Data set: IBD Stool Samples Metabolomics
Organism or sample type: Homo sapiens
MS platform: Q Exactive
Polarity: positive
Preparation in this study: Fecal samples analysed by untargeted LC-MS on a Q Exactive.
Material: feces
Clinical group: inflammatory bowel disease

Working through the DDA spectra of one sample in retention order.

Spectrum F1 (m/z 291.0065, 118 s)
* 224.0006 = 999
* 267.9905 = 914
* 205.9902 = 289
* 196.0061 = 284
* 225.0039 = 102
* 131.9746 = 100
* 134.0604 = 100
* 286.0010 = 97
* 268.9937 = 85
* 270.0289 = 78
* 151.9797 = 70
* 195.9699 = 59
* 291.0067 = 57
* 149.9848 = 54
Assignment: Unassigned.

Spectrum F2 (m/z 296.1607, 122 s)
* 162.0551 = 999 (C9H8NO2+)
* 136.0762 = 141 (C8H10NO+)
* 251.1028 = 118 (C12H15N2O4+ loss of C2H7N)
* 163.0584 = 107
* 120.0447 = 70 (C7H6NO+)
* 121.0287 = 41 (C7H5O2+)
* 233.0922 = 26
* 137.0794 = 22
Assignment: Ion C14H22N3O4+, likely [M+NH4]+ of C14H18N2O4; structure open. Likely class: Benzene and substituted derivatives. Confidence 0.97.
Ranked candidates for C14H18N2O4 [M+NH4]+: 2-[(4-acetamidobenzoyl)amino]-3-methylbutanoic acid, CC(=O)Nc1ccc(C(=O)NC(C(=O)O)C(C)C)cc1 0.16 | none of these 0.84

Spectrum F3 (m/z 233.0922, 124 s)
* 162.0551 = 999 (C9H8NO2+ loss of C3H5NO)
* 163.0585 = 114
* 120.0447 = 113 (C7H6NO+)
* 120.0811 = 111 (C8H10N+)
* 233.0928 = 52 (C12H13N2O3+ precursor)
* 86.0967 = 47
* 121.0288 = 46 (C7H5O2+)
* 111.0441 = 26
* 193.9303 = 25
* 132.1025 = 25
* 72.0811 = 25
* 223.7460 = 23
* 212.2434 = 21
* 159.1003 = 20
Assignment: Ion formula probably C12H13N2O3+. Confidence 0.73.

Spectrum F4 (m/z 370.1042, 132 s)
* 352.0932 = 999 (C18H14N3O5+ loss of H2O)
* 334.0826 = 711 (C18H12N3O4+ loss of 2 H2O)
* 370.1040 = 423 (C18H16N3O6+ precursor)
* 353.0965 = 206
* 262.0613 = 179 (C15H8N3O2+)
* 335.0862 = 140
* 70.0655 = 98 (C4H8N+)
* 308.1038 = 68 (C17H14N3O3+ loss of CH2O3)
* 72.0812 = 65
* 86.0967 = 59
* 192.0659 = 50 (C10H10NO3+)
* 136.0761 = 49 (C8H10NO+)
* 292.0718 = 43 (C16H10N3O3+ loss of C2H6O3)
* 236.0816 = 40
Assignment: Ion C18H16N3O6+, likely [M+H]+ of C18H15N3O6; structure open. Confidence 0.94.

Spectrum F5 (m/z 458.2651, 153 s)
* 206.1180 = 999 (C12H16NO2+)
* 458.2654 = 543 (C25H36N3O5+ precursor)
* 107.0493 = 148 (C7H7O+)
* 72.0811 = 141 (C4H10N+)
* 236.1286 = 139 (C13H18NO3+)
* 222.1127 = 133 (C12H16NO3+)
* 207.1216 = 123
* 441.2386 = 116 (C25H33N2O5+ loss of NH3)
* 86.0966 = 114 (C5H12N+)
* 165.0548 = 98 (C9H9O3+)
* 136.0763 = 77 (C8H10NO+)
* 149.0598 = 61 (C9H9O2+)
* 123.0443 = 49 (C7H7O2+)
* 84.0810 = 46 (C5H10N+)
Assignment: The ion is C25H36N3O5+. Confidence 1.00.

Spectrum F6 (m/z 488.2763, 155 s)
* 236.1283 = 999 (C13H18NO3+)
* 488.2758 = 421 (C26H38N3O6+ precursor)
* 222.1129 = 382 (C12H16NO3+)
* 137.0602 = 300 (C8H9O2+)
* 86.0966 = 257 (C5H12N+)
* 237.1319 = 167
* 471.2495 = 165 (C26H35N2O6+ loss of NH3)
* 72.0811 = 163 (C4H10N+)
* 70.0655 = 138 (C4H8N+)
* 165.0551 = 105 (C9H9O3+)
* 179.0705 = 98 (C10H11O3+)
* 123.0444 = 96 (C7H7O2+)
* 120.0810 = 85 (C8H10N+)
* 84.0809 = 77 (C5H10N+)
Assignment: The ion is C26H38N3O6+. Confidence 0.99.

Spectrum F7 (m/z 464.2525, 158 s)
* 464.2522 = 999 (C25H35N3NaO4+ precursor)
* 86.0966 = 129 (C5H12N+)
* 120.0810 = 93 (C8H10N+)
* 70.0654 = 71 (C4H8N+)
* 110.0715 = 63 (C5H8N3+)
* 72.0810 = 59 (C4H10N+)
* 84.0808 = 41 (C5H10N+)
* 441.8983 = 31
* 134.1236 = 31
* 174.9695 = 29
* 316.1997 = 28 (C16H27N3NaO2+)
* 194.0653 = 28
* 137.0596 = 25 (C8H9O2+)
* 270.2378 = 25
Assignment: Ion C25H35N3NaO4+, likely [M+Na]+ of C25H35N3O4; structure open. Another ion of the same compound would help confirm this. Confidence 0.92.

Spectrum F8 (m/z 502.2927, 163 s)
* 236.1284 = 999 (C13H18NO3+)
* 137.0602 = 357 (C8H9O2+)
* 502.2912 = 328 (C27H40N3O6+ precursor)
* 250.1439 = 121 (C14H20NO3+)
* 237.1321 = 117
* 179.0706 = 116 (C10H11O3+)
* 72.0812 = 110 (C4H10N+)
* 361.0768 = 92
* 86.0968 = 83 (C5H12N+)
* 84.0810 = 67 (C5H10N+)
* 485.2670 = 63 (C27H37N2O6+ loss of NH3)
* 70.0656 = 56 (C4H8N+)
* 116.0708 = 52 (C5H10NO2+)
* 91.8890 = 49
Assignment: Ion C27H40N3O6+, likely [M+H]+ of C27H39N3O6; structure open. Confidence 0.95.
Ranked candidates for C27H39N3O6 [M+H]+: COc1cc(CCC(=O)NCCCCNCCCNC(=O)CCc2ccc(O)c(OC)c2)ccc1O (in silico) 0.16 | COc1ccc(CCC(=O)NCCCCNCCCNC(=O)CCc2ccc(OC)c(O)c2)cc1O (in silico) 0.03 | none of these 0.81

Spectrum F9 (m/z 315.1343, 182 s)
* 226.0864 = 999 (C14H12NO2+ loss of C3H7NO2)
* 120.0447 = 383 (C7H6NO+)
* 107.0493 = 165 (C7H7O+)
* 227.0899 = 157
* 121.0481 = 30
Assignment: Ion C17H19N2O4+, likely [M+H]+ of C17H18N2O4; structure open. Confidence 0.89.

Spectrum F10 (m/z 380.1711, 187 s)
* 123.0443 = 999 (C7H7O2+)
* 149.0600 = 885 (C9H9O2+)
* 121.0651 = 407 (C8H9O+)
* 291.1958 = 116
* 167.0705 = 82 (C9H11O3+)
* 91.8884 = 72
* 150.0628 = 63
* 292.1992 = 59
* 123.0806 = 46 (C8H11O+)
* 122.0685 = 42
* 180.1023 = 36
* 137.0603 = 35
* 124.0476 = 35
* 172.8047 = 34
Assignment: Ion C19H26NO7+, likely [M+NH4]+ of C19H22O7; structure open. Confidence 0.96.

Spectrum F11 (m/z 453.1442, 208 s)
* 207.0921 = 999 (C14H11N2+)
* 235.0979 = 349 (C14H11N4+)
* 208.0955 = 143
* 180.0811 = 132 (C13H10N+)
* 190.0656 = 132 (C14H8N+)
* 206.0842 = 77
* 219.0533 = 71 (C8H12ClN2O3+)
* 178.0779 = 65
* 110.0714 = 47 (C5H8N3+)
* 153.0698 = 37
* 236.1015 = 36
* 201.0433 = 31
* 156.0769 = 28
Assignment: The ion is C22H22ClN6O3+. Confidence 0.93.

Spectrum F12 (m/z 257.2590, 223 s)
* 86.0965 = 999 (C5H12N+)
* 257.2589 = 921 (C15H33N2O+ precursor)
* 240.2326 = 208 (C15H30NO+ loss of NH3)
* 135.1171 = 135
* 95.0857 = 105 (C7H11+)
* 81.0701 = 97 (C6H9+)
* 241.2357 = 94
* 241.1080 = 81
* 155.1433 = 78 (C10H19O+)
* 134.9774 = 70
* 146.9528 = 69
* 251.9204 = 67
* 87.0998 = 67
* 153.0912 = 67
Assignment: Level 3: C15H32N2O | [M+H]+ | CCCCCCCCCC(=O)NCCCCCN or isomer

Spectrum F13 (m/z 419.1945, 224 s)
* 419.1944 = 999 (C23H28N2NaO4+ precursor)
* 294.1107 = 385 (C16H17NNaO3+)
* 90.9768 = 167
* 147.0659 = 167 (C6H11O4+)
* 111.0443 = 155 (C6H7O2+)
* 201.1128 = 146 (C10H17O4+)
* 129.0549 = 111 (C6H9O3+)
* 91.8898 = 110
* 294.1369 = 108 (C18H18N2O2+•)
* 202.1165 = 91
* 183.1019 = 86 (C10H15O3+)
* 295.1137 = 85
* 407.8004 = 85
* 105.1305 = 74
Assignment: The ion is C23H28N2NaO4+. Another ion of the same compound would help confirm this. Confidence 0.96.

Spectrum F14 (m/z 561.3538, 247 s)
* 337.2528 = 999 (C24H33O+)
* 508.3070 = 934 (C31H42NO5+ loss of 2 H2O + NH3)
* 161.1326 = 859 (C12H17+)
* 159.1169 = 724 (C12H15+)
* 490.2951 = 670 (C31H40NO4+ loss of H9NO3)
* 319.2424 = 518 (C24H31+)
* 236.0919 = 478 (C12H14NO4+)
* 154.0502 = 443 (C7H8NO3+)
* 147.1172 = 377 (C11H15+)
* 199.1489 = 365 (C15H19+)
* 509.3102 = 338
* 136.0397 = 324 (C7H6NO2+)
* 355.2636 = 314 (C24H35O2+)
* 175.1487 = 300 (C13H19+)
Assignment: Ion C31H49N2O7+, likely [M+NH4]+ of C31H45NO7; structure open. Confidence 0.94.
Ranked candidates for C31H45NO7 [M+NH4]+: CC(CCC(=O)Nc1ccc(O)c(C(=O)O)c1)C1CCC2C3C(O)CC4CC(O)CCC4(C)C3CC(O)C12C (in silico) 0.15 | none of these 0.85

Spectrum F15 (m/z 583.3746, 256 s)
* 120.0446 = 999 (C7H6NO+)
* 458.3054 = 373 (C31H40NO2+)
* 201.1643 = 187 (C15H21+)
* 175.1484 = 172 (C13H19+)
* 547.3545 = 153 (C34H47N2O4+ loss of 2 H2O)
* 147.1171 = 139 (C11H15+)
* 122.0603 = 131 (C7H8NO+)
* 459.3094 = 130
* 339.2681 = 126 (C24H35O+)
* 161.1325 = 122 (C12H17+)
* 209.0923 = 118 (C10H13N2O3+)
* 149.1327 = 116 (C11H17+)
* 121.1014 = 109 (C9H13+)
* 159.1170 = 104 (C12H15+)
Assignment: Ion C34H51N2O6+, likely [M+H]+ of C34H50N2O6; structure open. Likely class: Steroids and steroid derivatives. Confidence 0.98.

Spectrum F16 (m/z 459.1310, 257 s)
* 358.1207 = 999
* 387.1345 = 588
* 459.1313 = 497 (C22H21ClN6NaO2+ precursor)
* 207.0919 = 392
* 415.1414 = 314 (C21H21ClN6Na+ loss of CO2)
* 359.1237 = 271
* 389.1323 = 228
* 360.1184 = 218
* 416.1149 = 214
* 388.1379 = 158
* 91.8901 = 114
* 229.0737 = 112
* 181.0508 = 109
* 416.1429 = 81
Assignment: C22H21ClN6O2, seen as [M+Na]+; assigned to Losartan carboxylic acid, CCCCc1nc(Cl)c(C(=O)O)n1Cc1ccc(-c2ccccc2-c2nn[nH]n2)cc1. Confidence 0.97.
Ranked candidates for C22H21ClN6O2 [M+Na]+: Losartan carboxylic acid, CCCCc1nc(Cl)c(C(=O)O)n1Cc1ccc(-c2ccccc2-c2nn[nH]n2)cc1 0.97 | none of these 0.03

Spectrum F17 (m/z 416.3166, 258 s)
* 76.0396 = 999 (C2H6NO2+)
* 323.2731 = 277 (C24H35+ loss of C2H7NO3)
* 85.0649 = 257 (C5H9O+)
* 416.3161 = 238 (C26H42NO3+ precursor)
* 129.0549 = 201 (C6H9O3+)
* 341.2837 = 200 (C24H37O+ loss of C2H5NO2)
* 118.0864 = 183 (C5H12NO2+)
* 111.0443 = 181 (C6H7O2+)
* 81.0701 = 172 (C6H9+)
* 135.1171 = 168 (C10H15+)
* 161.1327 = 151 (C12H17+)
* 201.1128 = 136
* 109.1014 = 133 (C8H13+)
* 121.1014 = 122 (C9H13+)
Assignment: The ion is C26H42NO3+. Confidence 1.00.

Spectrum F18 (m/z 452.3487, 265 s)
* 434.3380 = 999 (C25H44N3O3+ loss of H2O)
* 452.3480 = 760 (C25H46N3O4+ precursor)
* 109.0762 = 468 (C6H9N2+)
* 170.0925 = 462 (C7H12N3O2+)
* 435.3410 = 259
* 126.1027 = 210 (C6H12N3+)
* 153.0662 = 135 (C7H9N2O2+)
* 390.3479 = 133 (C24H44N3O+ loss of CH2O3)
* 325.2528 = 116 (C23H33O+)
* 383.2947 = 85
* 95.0855 = 85 (C7H11+)
* 96.0684 = 78
* 391.3517 = 73
* 413.2655 = 71
Assignment: Ion C25H46N3O4+, likely [M+H]+ of C25H45N3O4; structure open. Confidence 0.95.
Ranked candidates for C25H45N3O4 [M+H]+: CCCCCCC(O)CCCCCCCCCCC(=O)NC(Cc1cncn1C)C(=O)O (in silico) 0.15 | CCCCCCCCCCCCCCCC(O)CC(=O)NC(Cc1cncn1C)C(=O)O (in silico) 0.09 | none of these 0.76

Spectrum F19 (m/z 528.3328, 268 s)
* 236.0919 = 999 (C12H14NO4+)
* 149.1327 = 839 (C11H17+)
* 121.1014 = 703 (C9H13+)
* 339.2681 = 663 (C24H35O+)
* 135.1172 = 654 (C10H15+)
* 107.0857 = 618 (C8H11+)
* 147.1171 = 615 (C11H15+)
* 175.1485 = 588 (C13H19+)
* 136.0397 = 582 (C7H6NO2+)
* 81.0701 = 572 (C6H9+)
* 161.1327 = 557 (C12H17+)
* 177.1276 = 515 (C12H17O+)
* 159.1169 = 491 (C12H15+)
* 95.0856 = 486 (C7H11+)
Assignment: The ion is C31H46NO6+. Confidence 0.94.

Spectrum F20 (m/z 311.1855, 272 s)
* 209.1176 = 999 (C12H17O3+)
* 237.1124 = 713 (C13H17O4+ loss of C4H10O)
* 255.1229 = 176 (C13H19O5+ loss of C4H8)
* 57.0704 = 140 (C4H9+)
* 210.1211 = 76
* 153.0549 = 69 (C8H9O3+)
* 191.1071 = 64 (C12H15O2+)
* 238.1151 = 60
* 111.0441 = 59 (C6H7O2+)
* 81.0701 = 57 (C6H9+)
* 293.1768 = 55
* 285.1143 = 53
* 121.1013 = 50 (C9H13+)
* 83.0858 = 47 (C6H11+)
Assignment: The ion is C17H27O5+. Confidence 0.99.

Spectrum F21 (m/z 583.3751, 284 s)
* 120.0447 = 999 (C7H6NO+)
* 253.1338 = 444 (C16H17N2O+)
* 458.3056 = 416 (C31H40NO2+)
* 209.0925 = 224 (C10H13N2O3+)
* 547.3545 = 216 (C34H47N2O4+ loss of 2 H2O)
* 122.0603 = 208 (C7H8NO+)
* 345.1450 = 191 (C18H21N2O5+)
* 339.2693 = 178 (C24H35O+)
* 459.3090 = 146
* 215.1796 = 118 (C16H23+)
* 159.1171 = 106 (C12H15+)
* 162.0550 = 102 (C9H8NO2+)
* 135.1172 = 88 (C10H15+)
* 321.2581 = 87 (C24H33+)
Assignment: Ion C34H51N2O6+, likely [M+H]+ of C34H50N2O6; structure open. Confidence 0.96.

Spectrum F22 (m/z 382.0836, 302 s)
* 382.0834 = 999 (C17H15F3N3O2S+ precursor)
* 362.0771 = 195 (C17H14F2N3O2S+ loss of HF)
* 303.1106 = 101 (C17H14F3N2+ from *c1ccc(-n2nc(C(F)(F)F)cc2-c2ccc(C)cc2)cc1)
* 301.0944 = 46 (C17H12F3N2+ from *c1ccc(-n2nc(C(F)(F)F)cc2-c2ccc(C)cc2)cc1)
* 363.0804 = 45
* 302.1026 = 44 (C17H13F3N2+•)
* 300.0872 = 33 (C17H11F3N2+•)
* 332.0768 = 30 (C17H11F3N2O2+•)
* 304.1147 = 22
* 283.1032 = 21
* 89.0598 = 19
* 282.0966 = 16
* 281.0885 = 14 (C17H11F2N2+)
* 133.0864 = 12
Assignment: Neutral formula C17H14F3N3O2S ([M+H]+); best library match celecoxib, SMILES Cc1ccc(-c2cc(C(F)(F)F)nn2-c2ccc(S(N)(=O)=O)cc2)cc1.

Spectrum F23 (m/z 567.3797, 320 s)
* 120.0447 = 999 (C7H6NO+)
* 460.3214 = 557 (C31H42NO2+)
* 461.3249 = 201
* 209.0925 = 197 (C10H13N2O3+)
* 549.3704 = 131 (C34H49N2O4+ loss of H2O)
* 135.1172 = 117 (C10H15+)
* 149.1328 = 104 (C11H17+)
* 341.2838 = 104 (C24H37O+)
* 122.0603 = 101 (C7H8NO+)
* 81.0701 = 100 (C6H9+)
* 323.2735 = 98 (C24H35+)
* 177.1277 = 82 (C12H17O+)
* 121.1015 = 81 (C9H13+)
* 95.0856 = 80 (C7H11+)
Assignment: Ion C34H51N2O5+, likely [M+H]+ of C34H50N2O5; structure open. Confidence 0.99.

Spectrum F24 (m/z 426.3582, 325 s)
* 85.0286 = 999 (C4H5O2+)
* 426.3584 = 287 (C25H48NO4+ precursor)
* 60.0812 = 119 (C3H10N+)
* 165.0914 = 75 (C10H13O2+)
* 95.0855 = 62 (C7H11+)
* 91.8889 = 52
* 367.2849 = 36
* 86.0319 = 33
* 144.1025 = 31
* 90.9767 = 29
* 394.9833 = 24
* 121.1014 = 24
* 69.0703 = 23
* 149.1330 = 21
Assignment: Fragments are those of a acylcarnitine. Mass fits CAR 18:1, C25H47NO4, as [M+H]+.

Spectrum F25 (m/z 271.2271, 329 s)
* 85.1013 = 999 (C6H13+)
* 95.0856 = 848 (C7H11+)
* 113.0962 = 769 (C7H13O+)
* 109.1014 = 569 (C8H13+)
* 97.1013 = 535 (C7H13+)
* 69.0702 = 533 (C5H9+)
* 81.0701 = 523 (C6H9+)
* 271.2270 = 432 (C16H31O3+ precursor)
* 107.0857 = 431 (C8H11+)
* 62.0605 = 418
* 123.1171 = 414 (C9H15+)
* 57.0704 = 376 (C4H9+)
* 161.1326 = 347
* 217.1951 = 323 (C16H25+ loss of 3 H2O)
Assignment: Ion C16H31O3+, likely [M+H]+ of C16H30O3; structure open. Likely class: Fatty Acyls. Confidence 0.94.
Ranked candidates for C16H30O3 [M+H]+: 10-keto palmitic acid, CCCCCCC(=O)CCCCCCCCC(=O)O 0.30 | none of these 0.70

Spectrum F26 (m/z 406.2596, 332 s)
* 136.0398 = 999 (C7H6NO2+)
* 154.0502 = 319 (C7H8NO3+)
* 85.1014 = 243 (C6H13+)
* 95.0857 = 194 (C7H11+)
* 113.0963 = 190 (C7H13O+)
* 97.1013 = 157 (C7H13+)
* 69.0703 = 135 (C5H9+)
* 271.2269 = 132 (C16H31O3+)
* 81.0702 = 127 (C6H9+)
* 109.1015 = 102 (C8H13+)
* 388.2491 = 101 (C23H34NO4+ loss of H2O)
* 83.0857 = 87 (C6H11+)
* 57.0704 = 86 (C4H9+)
* 217.1954 = 80 (C16H25+)
Assignment: Ion C23H36NO5+, likely [M+H]+ of C23H35NO5; structure open. Confidence 0.82.

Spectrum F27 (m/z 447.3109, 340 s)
* 273.2216 = 999 (C19H29O+)
* 255.2110 = 804 (C19H27+)
* 447.3109 = 220 (C27H43O5+ precursor)
* 147.1176 = 187 (C11H15+)
* 256.2141 = 141
* 274.2252 = 136
* 161.1328 = 112 (C12H17+)
* 109.1016 = 89 (C8H13+)
* 81.0700 = 82 (C6H9+)
* 163.1478 = 80 (C12H19+)
* 217.8056 = 80
* 95.0856 = 74 (C7H11+)
* 263.2400 = 73
* 55.0548 = 71 (C4H7+)
Assignment: Ion C27H43O5+, likely [M+H]+ of C27H42O5; structure open. Confidence 0.93.
Ranked candidates for C27H42O5 [M+H]+: CC1COC2(OC3CC4C5CCC6CC(O)CCC6(C)C5CCC4(C)C3C2C)C(O)C1=O 0.30 | CC1C2C(CC3C4CCC5CC(O)CCC5(C)C4CCC32C)OC12CCC(C(=O)O)CO2 (in silico) 0.04 | none of these 0.66

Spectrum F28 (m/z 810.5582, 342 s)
* 89.0598 = 999 (C4H9O2+)
* 133.0863 = 498 (C6H13O3+)
* 87.0442 = 368 (C4H7O2+)
* 71.0859 = 248 (C5H11+)
* 247.2062 = 155 (C17H27O+)
* 85.1013 = 152 (C6H13+)
* 177.1124 = 126 (C8H17O4+)
* 291.2325 = 120 (C19H31O2+)
* 57.0704 = 119 (C4H9+)
* 147.0807 = 80 (C10H11O+)
* 121.0651 = 68 (C8H9O+)
* 165.0911 = 54 (C10H13O2+)
* 131.0706 = 51 (C6H11O3+)
* 273.2215 = 40 (C19H29O+)
Assignment: Ion C41H80NO14+, likely [M+NH4]+ of C41H76O14; structure open. Likely class: Phenol ethers. Confidence 0.97.
Ranked candidates for C41H76O14 [M+NH4]+: CCCCCCCCCc1ccc(OCCOCCOCCOCCOCCOCCOCCOCCOCCOCCOCCOCCOCCO)cc1 0.44 | CCCCCC(C)(CC)c1ccc(OCCOCCOCCOCCOCCOCCOCCOCCOCCOCCOCCOCCOCCO)cc1 0.04 | CCCCCCC(C)(C)c1ccc(OCCOCCOCCOCCOCCOCCOCCOCCOCCOCCOCCOCCOCCO)cc1 0.04 | CCC(C)CCC(CC)c1ccc(OCCOCCOCCOCCOCCOCCOCCOCCOCCOCCOCCOCCOCCO)cc1 0.03 | none of these 0.45

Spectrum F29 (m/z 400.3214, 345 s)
* 359.2947 = 999 (C24H39O2+ loss of C2H3N)
* 95.0856 = 732 (C7H11+)
* 149.1327 = 681 (C11H17+)
* 135.1172 = 680 (C10H15+)
* 81.0701 = 582 (C6H9+)
* 109.1014 = 439 (C8H13+)
* 163.1483 = 390 (C12H19+)
* 121.1015 = 369 (C9H13+)
* 341.2843 = 354 (C24H37O+ loss of C2H5NO)
* 323.2733 = 327 (C24H35+ loss of C2H7NO2)
* 360.2981 = 293
* 107.0857 = 289 (C8H11+)
* 195.1385 = 168 (C12H19O2+)
* 249.1849 = 167 (C16H25O2+)
Assignment: The ion is C26H42NO2+. Confidence 0.97.

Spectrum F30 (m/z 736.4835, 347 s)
* 103.0391 = 999 (C4H7O3+)
* 87.0442 = 374 (C4H7O2+)
* 89.0599 = 218 (C4H9O2+)
* 71.0858 = 190 (C5H11+)
* 247.2056 = 143 (C17H27O+)
* 291.2315 = 139 (C19H31O2+)
* 133.0862 = 139 (C6H13O3+)
* 57.0704 = 113 (C4H9+)
* 85.1013 = 111 (C6H13+)
* 131.0707 = 92 (C6H11O3+)
* 147.0656 = 84 (C6H11O4+)
* 147.0809 = 79 (C10H11O+)
* 121.0649 = 79 (C8H9O+)
* 135.0807 = 54 (C9H11O+)
Assignment: Ion C37H70NO13+, likely [M+NH4]+ of C37H66O13; structure open. Confidence 0.98.
Ranked candidates for C37H66O13 [M+NH4]+: CCCCCCCCCc1ccc(OCCOCCOCCOCCOCCOCCOCCOCCOCCOCCOCC(=O)O)cc1 0.45 | CCC(C)CCC(CC)c1ccc(OCCOCCOCCOCCOCCOCCOCCOCCOCCOCCOCC(=O)O)cc1 0.07 | none of these 0.48

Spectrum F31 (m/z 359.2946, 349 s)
* 135.1172 = 999 (C10H15+)
* 359.2947 = 950 (C24H39O2+ precursor)
* 95.0856 = 904 (C7H11+)
* 149.1327 = 887 (C11H17+)
* 81.0701 = 673 (C6H9+)
* 121.1014 = 605 (C9H13+)
* 109.1014 = 533 (C8H13+)
* 163.1483 = 437 (C12H19+)
* 107.0857 = 377 (C8H11+)
* 195.1385 = 337 (C12H19O2+)
* 177.1642 = 299 (C13H21+)
* 249.1849 = 234 (C16H25O2+)
* 93.0700 = 225 (C7H9+)
* 181.1228 = 220 (C11H17O2+)
Assignment: The ion is C24H39O2+. Confidence 1.00.

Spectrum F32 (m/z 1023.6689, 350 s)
* 494.3268 = 999 (C31H44NO4+)
* 341.2841 = 471 (C24H37O+)
* 323.2734 = 416 (C24H35+)
* 495.3300 = 290
* 512.3384 = 277 (C31H46NO5+)
* 135.1171 = 222 (C10H15+)
* 177.1278 = 202 (C12H17O+)
* 154.0501 = 195 (C7H8NO3+)
* 149.1328 = 185 (C11H17+)
* 121.1014 = 158 (C9H13+)
* 236.0919 = 153 (C12H14NO4+)
* 163.1482 = 142 (C12H19+)
* 81.0701 = 140 (C6H9+)
* 95.0856 = 137 (C7H11+)
Assignment: The ion is C62H91N2O10+. Confidence 0.93.

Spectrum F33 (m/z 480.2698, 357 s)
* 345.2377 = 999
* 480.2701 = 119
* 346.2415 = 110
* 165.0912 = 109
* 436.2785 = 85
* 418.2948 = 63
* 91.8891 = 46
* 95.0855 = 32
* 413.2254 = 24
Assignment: Not annotated.

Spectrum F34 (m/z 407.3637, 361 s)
* 145.1339 = 999 (C7H17N2O+)
* 86.0965 = 558 (C5H12N+)
* 128.1073 = 489 (C7H14NO+)
* 407.3622 = 259 (C25H47N2O2+ precursor)
* 90.9767 = 190
* 146.1372 = 128
* 348.3260 = 107 (C23H42NO+ loss of C2H5NO)
* 89.0599 = 106
* 81.0186 = 67
* 121.1014 = 66 (C9H13+)
* 81.0701 = 61 (C6H9+)
* 277.9032 = 61
* 95.0856 = 55 (C7H11+)
* 148.1135 = 50
Assignment: Ion C25H47N2O2+, likely [M+H]+ of C25H46N2O2; structure open. Confidence 0.93.
